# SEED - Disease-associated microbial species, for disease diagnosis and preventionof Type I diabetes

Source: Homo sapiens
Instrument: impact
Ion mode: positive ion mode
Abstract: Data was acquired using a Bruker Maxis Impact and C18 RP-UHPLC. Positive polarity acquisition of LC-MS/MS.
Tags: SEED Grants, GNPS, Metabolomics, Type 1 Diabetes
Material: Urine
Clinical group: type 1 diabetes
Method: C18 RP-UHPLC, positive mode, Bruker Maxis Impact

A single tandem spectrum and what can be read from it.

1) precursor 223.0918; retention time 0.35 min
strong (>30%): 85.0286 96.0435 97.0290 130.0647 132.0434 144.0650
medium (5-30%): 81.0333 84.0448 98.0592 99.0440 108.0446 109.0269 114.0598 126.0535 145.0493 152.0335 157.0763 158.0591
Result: Ion C7H15N2O6+, likely [M+H]+ of C7H14N2O6; structure open. Class: Organooxygen compounds. (p = 0.98).
Possible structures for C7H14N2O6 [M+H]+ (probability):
NC(=O)NC1C(O)C(O)OC(CO)C1O (in silico) (9%)
NC(=O)NC1OC(CO)C(O)C(O)C1O (5%)
[(2S,3R,4R,5R)-2,3,4,5,6-pentahydroxyhexylidene]urea, NC(=O)N=CC(O)C(O)C(O)C(O)CO (5%)
none of these (81%)
